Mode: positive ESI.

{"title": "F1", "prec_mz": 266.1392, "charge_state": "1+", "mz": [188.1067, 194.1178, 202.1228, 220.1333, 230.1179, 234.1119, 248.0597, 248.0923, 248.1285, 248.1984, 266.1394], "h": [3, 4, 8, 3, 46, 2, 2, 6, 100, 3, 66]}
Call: The ion is C14H20NO4+. Elutes at 3.6 min.
Peaks:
  194.1178 C11H16NO2+ loss of C3H4O2
  202.1228 C13H16NO+ loss of CH2O2 + H2O
  230.1179 C14H16NO2+ loss of 2 H2O
  248.1285 C14H18NO3+ loss of H2O
  266.1394 C14H20NO4+ (precursor)

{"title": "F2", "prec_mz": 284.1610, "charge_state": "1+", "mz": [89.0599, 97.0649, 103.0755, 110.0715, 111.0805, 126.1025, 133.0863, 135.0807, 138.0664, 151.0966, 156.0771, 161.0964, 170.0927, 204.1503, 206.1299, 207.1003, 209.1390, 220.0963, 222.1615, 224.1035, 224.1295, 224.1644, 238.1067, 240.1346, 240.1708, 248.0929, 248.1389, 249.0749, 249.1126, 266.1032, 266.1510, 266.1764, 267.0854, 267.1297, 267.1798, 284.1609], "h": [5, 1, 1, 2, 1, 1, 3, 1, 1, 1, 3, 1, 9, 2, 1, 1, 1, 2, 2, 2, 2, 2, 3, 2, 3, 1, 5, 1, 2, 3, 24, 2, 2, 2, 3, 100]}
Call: Ion formula probably C13H22N3O4+. Elutes at 3.6 min.
Peaks:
  89.0599 C4H9O2+
  97.0649 C6H9O+
  103.0755 C5H11O2+
  110.0715 C5H8N3+
  111.0805 C7H11O+
  126.1025 C6H12N3+
  133.0863 C6H13O3+
  135.0807 C9H11O+
  138.0664 C6H8N3O+
  151.0966 C6H15O4+
  156.0771 C6H10N3O2+
  161.0964 C11H13O+
  170.0927 C7H12N3O2+
  204.1503 C12H18N3+ loss of CH4O4
  220.0963 C12H14NO3+ loss of CH8N2O
  224.1035 C10H14N3O3+ loss of C3H8O
  238.1067 C12H16NO4+ loss of CH6N2
  240.1346 C11H18N3O3+ loss of C2H4O
  240.1708 C12H22N3O2+ loss of CO2
  248.1389 C13H18N3O2+ loss of 2 H2O
  266.1510 C13H20N3O3+ loss of H2O
  284.1609 C13H22N3O4+ (precursor)

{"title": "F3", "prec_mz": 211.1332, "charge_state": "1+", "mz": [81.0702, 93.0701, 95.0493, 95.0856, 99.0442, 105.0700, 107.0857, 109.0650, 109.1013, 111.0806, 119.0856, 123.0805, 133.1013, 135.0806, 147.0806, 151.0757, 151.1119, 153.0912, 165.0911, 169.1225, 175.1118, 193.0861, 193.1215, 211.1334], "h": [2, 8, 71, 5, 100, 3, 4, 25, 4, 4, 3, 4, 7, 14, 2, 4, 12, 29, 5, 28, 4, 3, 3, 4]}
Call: The ion is C12H19O3+. Elutes at 3.6 min.
Peaks:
  93.0701 C7H9+
  95.0493 C6H7O+
  95.0856 C7H11+
  99.0442 C5H7O2+
  107.0857 C8H11+
  109.0650 C7H9O+
  123.0805 C8H11O+ loss of C4H8O2
  133.1013 C10H13+ loss of C2H6O3
  135.0806 C9H11O+ loss of C3H8O2
  151.1119 C10H15O+ loss of C2H4O2
  153.0912 C9H13O2+ loss of C3H6O
  165.0911 C10H13O2+ loss of C2H6O
  169.1225 C10H17O2+ loss of C2H2O
  211.1334 C12H19O3+ (precursor)

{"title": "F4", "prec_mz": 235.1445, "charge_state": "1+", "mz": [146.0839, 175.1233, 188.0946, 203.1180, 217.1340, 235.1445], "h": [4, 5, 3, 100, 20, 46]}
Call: The ion is C13H19N2O2+. Elutes at 3.6 min.
Peaks:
  175.1233 C11H15N2+ loss of C2H4O2
  203.1180 C12H15N2O+ loss of CH4O
  217.1340 C13H17N2O+ loss of H2O
  235.1445 C13H19N2O2+ (precursor)

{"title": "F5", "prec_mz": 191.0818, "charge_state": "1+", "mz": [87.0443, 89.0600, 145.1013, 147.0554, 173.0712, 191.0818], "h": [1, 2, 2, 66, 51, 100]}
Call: C10H11N2O2+; most likely C10H10N2O2 as [M+H]+. No structure assigned. Elutes at 3.7 min.
Peaks:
  147.0554 C8H7N2O+ loss of C2H4O
  173.0712 C10H9N2O+ loss of H2O
  191.0818 C10H11N2O2+ (precursor)
Possible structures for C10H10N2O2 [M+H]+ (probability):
  3-(2-Hydroxyethyl)quinazolin-4(3H)-one, O=c1c2ccccc2ncn1CCO 10%
  2-[(1S)-1-hydroxyethyl]-1H-quinazolin-4-one, CC(O)c1nc(O)c2ccccc2n1 5%
  not listed 85%

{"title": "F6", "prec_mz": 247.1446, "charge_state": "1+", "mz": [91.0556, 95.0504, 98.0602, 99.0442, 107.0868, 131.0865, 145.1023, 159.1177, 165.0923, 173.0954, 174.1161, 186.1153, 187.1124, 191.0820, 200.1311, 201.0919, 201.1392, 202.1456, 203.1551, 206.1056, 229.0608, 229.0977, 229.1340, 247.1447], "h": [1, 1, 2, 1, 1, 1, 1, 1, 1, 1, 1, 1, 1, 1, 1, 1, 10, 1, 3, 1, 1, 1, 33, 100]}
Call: The ion is C14H19N2O2+. Elutes at 3.7 min.
Peaks:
  98.0602 C5H8NO+
  201.1392 C13H17N2+ loss of CH2O2
  203.1551 C13H19N2+ loss of CO2
  229.1340 C14H17N2O+ loss of H2O
  247.1447 C14H19N2O2+ (precursor)

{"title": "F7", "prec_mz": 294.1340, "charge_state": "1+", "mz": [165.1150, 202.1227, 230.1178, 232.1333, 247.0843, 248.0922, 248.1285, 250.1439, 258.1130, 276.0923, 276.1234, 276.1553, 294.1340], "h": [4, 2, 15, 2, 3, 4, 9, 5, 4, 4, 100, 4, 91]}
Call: C15H20NO5+; most likely C15H19NO5 as [M+H]+. No structure assigned. Elutes at 3.7 min.
Peaks:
  230.1178 C14H16NO2+ loss of CH2O2 + H2O
  248.1285 C14H18NO3+ loss of CH2O2
  250.1439 C14H20NO3+ loss of CO2
  276.1234 C15H18NO4+ loss of H2O
  294.1340 C15H20NO5+ (precursor)

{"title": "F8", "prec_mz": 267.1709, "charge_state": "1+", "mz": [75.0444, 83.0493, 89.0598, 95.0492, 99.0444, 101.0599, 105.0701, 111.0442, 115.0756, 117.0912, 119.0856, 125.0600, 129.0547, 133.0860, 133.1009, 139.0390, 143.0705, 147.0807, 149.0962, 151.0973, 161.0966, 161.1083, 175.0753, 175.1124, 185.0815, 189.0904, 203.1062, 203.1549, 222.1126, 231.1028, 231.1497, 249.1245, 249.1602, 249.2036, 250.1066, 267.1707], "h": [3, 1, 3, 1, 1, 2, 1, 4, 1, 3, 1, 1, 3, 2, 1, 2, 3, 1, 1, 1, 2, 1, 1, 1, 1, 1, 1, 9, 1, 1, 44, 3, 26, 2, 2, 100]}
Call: The ion is C14H23N2O3+. Elutes at 3.7 min.
Peaks:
  75.0444 C3H7O2+
  111.0442 C6H7O2+
  117.0912 C6H13O2+
  129.0547 C6H9O3+
  139.0390 C7H7O3+
  143.0705 C7H11O3+
  203.1549 C13H19N2+ loss of CH2O2 + H2O
  231.1497 C14H19N2O+ loss of 2 H2O
  249.1602 C14H21N2O2+ loss of H2O
  267.1707 C14H23N2O3+ (precursor)

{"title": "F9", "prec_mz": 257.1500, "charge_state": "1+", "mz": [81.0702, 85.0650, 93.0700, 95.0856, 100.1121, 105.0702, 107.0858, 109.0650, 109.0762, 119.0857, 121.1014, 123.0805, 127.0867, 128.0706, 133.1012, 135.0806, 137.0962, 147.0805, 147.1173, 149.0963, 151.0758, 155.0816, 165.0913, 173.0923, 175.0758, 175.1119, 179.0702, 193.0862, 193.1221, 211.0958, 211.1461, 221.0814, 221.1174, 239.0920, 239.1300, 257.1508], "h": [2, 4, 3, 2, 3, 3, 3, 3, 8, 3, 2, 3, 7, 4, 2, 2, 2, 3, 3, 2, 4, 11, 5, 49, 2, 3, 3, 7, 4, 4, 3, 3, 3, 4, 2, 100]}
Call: Ion formula probably C12H21N2O4+. Elutes at 3.7 min.
Peaks:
  81.0702 C6H9+
  85.0650 C5H9O+
  93.0700 C7H9+
  95.0856 C7H11+
  100.1121 C6H14N+
  105.0702 C8H9+
  107.0858 C8H11+
  109.0650 C7H9O+
  109.0762 C6H9N2+
  119.0857 C9H11+
  121.1014 C9H13+
  123.0805 C8H11O+
  127.0867 C6H11N2O+
  128.0706 C6H10NO2+
  133.1012 C10H13+
  137.0962 C9H13O+
  147.0805 C10H11O+
  147.1173 C11H15+
  149.0963 C10H13O+
  151.0758 C9H11O2+
  155.0816 C7H11N2O2+
  165.0913 C10H13O2+ loss of C2H8N2O2
  173.0923 C7H13N2O3+ loss of C5H8O
  175.0758 C11H11O2+ loss of CH10N2O2
  179.0702 C10H11O3+ loss of C2H10N2O
  193.0862 C11H13O3+ loss of CH8N2O
  211.0958 C11H15O4+ loss of CH6N2
  257.1508 C12H21N2O4+ (precursor)

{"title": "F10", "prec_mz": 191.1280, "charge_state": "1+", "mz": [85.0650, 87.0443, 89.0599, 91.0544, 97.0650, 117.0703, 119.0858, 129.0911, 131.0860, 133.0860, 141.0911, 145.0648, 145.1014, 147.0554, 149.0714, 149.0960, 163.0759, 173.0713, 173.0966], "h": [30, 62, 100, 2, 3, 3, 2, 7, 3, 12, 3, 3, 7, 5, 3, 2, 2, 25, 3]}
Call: C9H19O4+; most likely C9H18O4 as [M+H]+. No structure assigned. Likely class: Organooxygen compounds. Elutes at 3.7 min.
Peaks:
  85.0650 C5H9O+
  87.0443 C4H7O2+
  89.0599 C4H9O2+
  129.0911 C7H13O2+ loss of C2H6O2
  133.0860 C6H13O3+ loss of C3H6O

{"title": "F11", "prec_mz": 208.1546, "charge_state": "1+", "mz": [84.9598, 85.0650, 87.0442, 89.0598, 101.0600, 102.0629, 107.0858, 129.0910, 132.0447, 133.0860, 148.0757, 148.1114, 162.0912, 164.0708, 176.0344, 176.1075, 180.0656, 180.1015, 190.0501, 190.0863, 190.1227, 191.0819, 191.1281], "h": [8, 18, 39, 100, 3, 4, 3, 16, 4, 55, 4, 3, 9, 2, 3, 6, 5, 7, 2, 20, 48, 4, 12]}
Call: The ion is C9H22NO4+. Elutes at 3.7 min.
Peaks:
  85.0650 C5H9O+
  87.0442 C4H7O2+
  89.0598 C4H9O2+
  129.0910 C7H13O2+ loss of C2H9NO2
  133.0860 C6H13O3+ loss of C3H9NO

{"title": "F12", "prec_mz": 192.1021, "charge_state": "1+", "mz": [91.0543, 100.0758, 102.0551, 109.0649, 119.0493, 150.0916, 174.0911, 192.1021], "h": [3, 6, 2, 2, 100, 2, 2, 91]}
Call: The ion is C11H14NO2+. Elutes at 3.7 min.
Peaks:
  100.0758 C5H10NO+ loss of C6H4O
  119.0493 C8H7O+ loss of C3H7NO
  192.1021 C11H14NO2+ (precursor)

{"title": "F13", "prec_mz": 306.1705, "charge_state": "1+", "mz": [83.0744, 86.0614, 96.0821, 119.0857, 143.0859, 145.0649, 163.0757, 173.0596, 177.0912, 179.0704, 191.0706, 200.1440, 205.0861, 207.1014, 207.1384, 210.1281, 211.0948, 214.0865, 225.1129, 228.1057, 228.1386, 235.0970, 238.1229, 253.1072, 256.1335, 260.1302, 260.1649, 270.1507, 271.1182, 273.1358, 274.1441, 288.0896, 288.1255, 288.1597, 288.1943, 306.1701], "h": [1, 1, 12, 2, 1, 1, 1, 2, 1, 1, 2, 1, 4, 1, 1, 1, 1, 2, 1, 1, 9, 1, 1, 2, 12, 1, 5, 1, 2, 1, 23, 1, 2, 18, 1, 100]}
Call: C17H24NO4+; most likely C17H23NO4 as [M+H]+. No structure assigned. Elutes at 3.7 min.
Peaks:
  119.0857 C9H11+
  143.0859 C11H11+
  173.0596 C11H9O2+
  177.0912 C11H13O2+
  191.0706 C11H11O3+
  200.1440 C14H18N+
  205.0861 C12H13O3+
  210.1281 C15H16N+ loss of C2H8O4
  228.1386 C15H18NO+ loss of C2H6O3
  238.1229 C16H16NO+ loss of CH8O3
  256.1335 C16H18NO2+ loss of CH6O2
  260.1649 C16H22NO2+ loss of CH2O2
  274.1441 C16H20NO3+ loss of CH4O
  288.1597 C17H22NO3+ loss of H2O
  306.1701 C17H24NO4+ (precursor)

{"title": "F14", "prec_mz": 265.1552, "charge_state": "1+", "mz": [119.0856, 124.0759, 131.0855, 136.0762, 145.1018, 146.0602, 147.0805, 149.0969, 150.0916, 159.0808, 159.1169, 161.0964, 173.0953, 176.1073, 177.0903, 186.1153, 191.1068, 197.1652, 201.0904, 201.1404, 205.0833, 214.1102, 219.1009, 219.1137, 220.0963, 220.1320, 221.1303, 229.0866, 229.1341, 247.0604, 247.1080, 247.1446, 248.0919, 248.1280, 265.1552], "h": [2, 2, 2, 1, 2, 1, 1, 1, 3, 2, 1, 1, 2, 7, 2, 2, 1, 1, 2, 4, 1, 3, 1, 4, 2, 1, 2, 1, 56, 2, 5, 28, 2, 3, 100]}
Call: The ion is C14H21N2O3+. Elutes at 3.8 min.
Peaks:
  150.0916 C9H12NO+
  176.1073 C11H14NO+ loss of C3H7NO2
  219.1137 C12H15N2O2+ loss of C2H6O
  229.1341 C14H17N2O+ loss of 2 H2O
  247.1446 C14H19N2O2+ loss of H2O
  248.1280 C14H18NO3+ loss of NH3
  265.1552 C14H21N2O3+ (precursor)

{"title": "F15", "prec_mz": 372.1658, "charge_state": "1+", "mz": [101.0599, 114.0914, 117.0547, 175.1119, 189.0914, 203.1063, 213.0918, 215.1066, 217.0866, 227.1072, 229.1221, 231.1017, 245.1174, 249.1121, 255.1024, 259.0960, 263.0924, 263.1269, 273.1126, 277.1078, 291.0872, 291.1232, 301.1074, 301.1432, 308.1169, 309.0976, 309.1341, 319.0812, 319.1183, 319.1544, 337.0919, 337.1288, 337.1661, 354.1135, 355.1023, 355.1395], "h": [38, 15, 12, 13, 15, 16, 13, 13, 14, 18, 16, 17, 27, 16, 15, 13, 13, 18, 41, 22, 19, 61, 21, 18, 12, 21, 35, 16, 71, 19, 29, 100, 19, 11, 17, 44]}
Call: The ion is C17H26NO8+. Elutes at 3.8 min.
Peaks:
  101.0599 C5H9O2+
  117.0547 C5H9O3+
  175.1119 C12H15O+
  189.0914 C12H13O2+
  203.1063 C13H15O2+
  213.0918 C14H13O2+
  215.1066 C14H15O2+
  227.1072 C15H15O2+
  229.1221 C15H17O2+
  231.1017 C14H15O3+
  245.1174 C15H17O3+
  249.1121 C14H17O4+
  255.1024 C16H15O3+
  259.0960 C15H15O4+
  263.0924 C14H15O5+
  273.1126 C16H17O4+ loss of CH9NO4
  277.1078 C15H17O5+ loss of C2H9NO3
  291.0872 C15H15O6+ loss of C2H11NO2
  291.1232 C16H19O5+ loss of CH7NO3
  301.1074 C17H17O5+ loss of H9NO3
  309.0976 C15H17O7+ loss of C2H9NO
  309.1341 C16H21O6+ loss of CH5NO2
  319.1183 C17H19O6+ loss of 2 H2O + NH3
  337.1288 C17H21O7+ loss of H2O + NH3
  355.1395 C17H23O8+ loss of NH3

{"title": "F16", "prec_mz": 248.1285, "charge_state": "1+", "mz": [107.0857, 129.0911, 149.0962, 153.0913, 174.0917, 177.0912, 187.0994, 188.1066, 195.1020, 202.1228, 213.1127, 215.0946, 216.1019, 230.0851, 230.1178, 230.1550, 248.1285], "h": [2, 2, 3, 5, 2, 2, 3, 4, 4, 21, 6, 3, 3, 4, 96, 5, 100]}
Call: The ion is C14H18NO3+. Elutes at 3.8 min.
Peaks:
  153.0913 C9H13O2+ loss of C5H5NO
  188.1066 C12H14NO+ loss of C2H4O2
  195.1020 C11H15O3+ loss of C3H3N
  202.1228 C13H16NO+ loss of CH2O2
  230.1178 C14H16NO2+ loss of H2O
  248.1285 C14H18NO3+ (precursor)

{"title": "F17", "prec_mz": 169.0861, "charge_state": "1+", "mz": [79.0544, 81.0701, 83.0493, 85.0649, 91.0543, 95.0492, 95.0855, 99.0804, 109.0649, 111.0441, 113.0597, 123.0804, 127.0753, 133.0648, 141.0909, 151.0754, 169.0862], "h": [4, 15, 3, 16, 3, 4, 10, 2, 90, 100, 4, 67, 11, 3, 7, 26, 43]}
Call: The ion is C9H13O3+. Elutes at 3.9 min.
Peaks:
  79.0544 C6H7+ loss of C3H6O3
  81.0701 C6H9+ loss of C3H4O3
  85.0649 C5H9O+ loss of C4H4O2
  95.0492 C6H7O+ loss of C3H6O2
  95.0855 C7H11+ loss of C2H2O3
  109.0649 C7H9O+ loss of C2H4O2
  111.0441 C6H7O2+ loss of C3H6O
  123.0804 C8H11O+ loss of CH2O2
  127.0753 C7H11O2+ loss of C2H2O
  141.0909 C8H13O2+ loss of CO
  151.0754 C9H11O2+ loss of H2O
  169.0862 C9H13O3+ (precursor)
Possible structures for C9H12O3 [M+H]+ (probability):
  3-methyl-2-(3-oxobutyl)-2H-furan-5-one, CC(=O)CCC1OC(=O)C=C1C 9%
  Epoxyoxophorone, CC1(C)CC(=O)C2OC2(C)C1=O 4%
  2-(3-oxobutyl)cyclopentane-1,3-dione, CC(=O)CCC1C(=O)CCC1=O 3%
  CC(=O)CCC1=C(C)COC1=O (in silico) 3%
  not listed 81%

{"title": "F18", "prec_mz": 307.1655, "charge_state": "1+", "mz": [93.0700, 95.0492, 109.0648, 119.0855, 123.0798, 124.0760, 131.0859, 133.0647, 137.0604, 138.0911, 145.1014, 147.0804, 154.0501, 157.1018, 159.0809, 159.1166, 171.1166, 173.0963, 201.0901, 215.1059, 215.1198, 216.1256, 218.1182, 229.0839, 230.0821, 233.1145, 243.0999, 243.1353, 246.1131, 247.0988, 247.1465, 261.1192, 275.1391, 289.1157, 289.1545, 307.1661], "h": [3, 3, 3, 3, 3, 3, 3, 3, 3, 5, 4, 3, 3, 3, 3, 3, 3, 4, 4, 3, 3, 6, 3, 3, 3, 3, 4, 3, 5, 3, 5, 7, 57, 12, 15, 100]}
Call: The ion is C16H23N2O4+. Elutes at 3.9 min.
Peaks:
  93.0700 C7H9+
  95.0492 C6H7O+
  109.0648 C7H9O+
  119.0855 C9H11+
  123.0798 C8H11O+
  124.0760 C7H10NO+
  131.0859 C10H11+
  133.0647 C9H9O+
  137.0604 C8H9O2+
  138.0911 C8H12NO+
  145.1014 C11H13+
  147.0804 C10H11O+
  154.0501 C7H8NO3+
  157.1018 C12H13+
  159.0809 C11H11O+
  159.1166 C12H15+
  171.1166 C13H15+
  173.0963 C12H13O+
  215.1059 C14H15O2+ loss of C2H8N2O2
  216.1256 C13H16N2O+•
  218.1182 C13H16NO2+ loss of C3H7NO2
  230.0821 C13H12NO3+ loss of C3H11NO
  246.1131 C14H16NO3+ loss of C2H7NO
  275.1391 C15H19N2O3+ loss of CH4O
  289.1545 C16H21N2O3+ loss of H2O
  307.1661 C16H23N2O4+ (precursor)

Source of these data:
Source given for the study: environmental samples
Mass spectrometer: Q Exactive
Preparation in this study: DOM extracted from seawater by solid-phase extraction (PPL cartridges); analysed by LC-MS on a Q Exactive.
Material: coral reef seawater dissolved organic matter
Extract: solid-phase extraction (PPL)
Setting: coral reef
Method: Q Exactive LC-MS
Data set: DOM - Curacao Coral Reef
